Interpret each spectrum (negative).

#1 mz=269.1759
- above 25% of base peak: 171.102, 251.165 [C15H23O3- loss of H2O], 269.176 [C15H25O4- (precursor)]
- 5-25%: 221.154 [C14H21O2- loss of CH4O2], 233.154, 239.165 [C14H23O3- loss of CH2O], 252.168
- below 5%: 59.012, 121.028, 125.096, 134.036, 135.044, 141.128, 163.039, 172.105, 185.117, 186.956, 189.164, 223.133, 223.170, 225.149
Call: Composition C15H25O4-; not identified further. (p = 0.99). CE 27.5.

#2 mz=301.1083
- above 25% of base peak: 253.087 [C16H13O3- loss of CH4O2]
- 5-25%: 93.033, 210.068, 223.076, 225.091, 254.091, 301.108 [C17H17O5- (precursor)]
- below 5%: 119.049, 147.043, 207.082, 224.084, 241.089
Call: Likely formula C17H18O5 ([M-H]-, ion C17H17O5-). (p = 1.00). CE 27.5.

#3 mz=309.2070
- above 25% of base peak: 291.197 [C18H27O3- loss of H2O], 309.207 [C18H29O4- (precursor)]
- 5-25%: 97.028, 165.128, 171.102, 195.139 [C12H19O2-], 221.155 [C14H21O2- loss of C4H8O2], 223.134 [C13H19O3- loss of C5H10O], 227.128, 247.207 [C17H27O- loss of CH2O3], 292.200
- below 5%: 57.033, 69.033, 69.985, 69.989, 83.049, 137.096, 179.143, 193.123, 193.160, 209.118, 211.133, 239.165, 251.166 [C15H23O3- loss of C3H6O], 273.185
Call: Composition C18H29O4-; not identified further. Class: Fatty Acyls. (p = 1.00). CE 27.5.

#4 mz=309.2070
- above 25% of base peak: 96.959, 291.197 [C18H27O3- loss of H2O], 309.207 [C18H29O4- (precursor)]
- 5-25%: 165.128, 193.159, 197.118 [C11H17O3-], 247.207 [C17H27O- loss of CH2O3], 292.200
- below 5%: 59.012, 81.033, 98.036, 111.080, 137.096, 167.107, 171.102, 209.154, 273.186
Call: Composition C18H29O4-; not identified further. Class: Fatty Acyls. (p = 0.99). CE 27.5.

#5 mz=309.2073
- above 25% of base peak: 83.049, 251.165 [C15H23O3- loss of C3H6O], 291.197 [C18H27O3- loss of H2O], 309.207 [C18H29O4- (precursor)]
- 5-25%: 57.033, 59.012, 71.049, 81.034, 97.065, 99.080, 129.055, 137.097, 143.070, 171.102, 209.118 [C12H17O3-], 209.153, 221.154, 223.170, 233.155 [C15H21O2- loss of C3H8O2], 273.186
- below 5%: 107.049, 109.065, 113.096, 163.148, 165.128, 195.103 [C11H15O3-], 195.139, 197.118, 207.139 [C13H19O2-], 213.116, 225.151 [C13H21O3- loss of C5H8O], 229.196 [C17H25- loss of CH4O4], 247.207 [C17H27O- loss of CH2O3], 251.191, 252.168, 292.200
Call: Composition C18H29O4-; not identified further. Class: Fatty Acyls. (p = 0.99). CE 27.5.

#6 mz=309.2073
- above 25% of base peak: 197.118 [C11H17O3-], 209.118, 291.197 [C18H27O3- loss of H2O], 309.207 [C18H29O4- (precursor)]
- 5-25%: 57.033, 59.012, 70.101, 97.065, 111.080, 151.112, 165.128, 171.102, 181.123, 183.138, 185.117, 191.106, 209.154, 211.133, 247.207 [C17H27O- loss of CH2O3], 292.200
- below 5%: 71.013, 73.028, 95.049, 97.028, 113.096, 125.096, 137.096, 139.112, 153.128, 155.107, 167.106, 169.123, 179.108, 245.190, 263.201, 273.186
Call: Composition C18H29O4-; not identified further. Class: Fatty Acyls. (p = 1.00). CE 27.5.

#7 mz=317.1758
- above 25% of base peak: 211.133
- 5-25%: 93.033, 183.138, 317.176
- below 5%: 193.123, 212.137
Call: Unassigned. CE 27.5.

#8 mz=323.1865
- above 25% of base peak: 199.097, 249.149 [C15H21O3- loss of C3H6O2]
- 5-25%: 59.013, 69.033, 95.049, 97.065, 125.096, 135.080, 171.102, 205.123, 209.118 [C12H17O3-], 215.129 [C11H19O4-], 221.154 [C14H21O2-], 231.139, 250.153, 287.165 [C18H23O3- loss of 2 H2O], 305.176 [C18H25O4- loss of H2O], 323.187 [C18H27O5- (precursor)]
- below 5%: 57.033, 71.012, 71.049, 73.028, 81.033, 91.039, 93.033, 107.049, 111.080, 119.050, 123.080, 175.112, 185.118, 193.122, 205.160 [C14H21O-], 237.149, 243.175, 265.144
Call: Composition C18H27O5-; not identified further. (p = 1.00). CE 27.5.

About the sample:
Source given for the study: Cucurbita moschata
Instrument: Q Exactive
Project: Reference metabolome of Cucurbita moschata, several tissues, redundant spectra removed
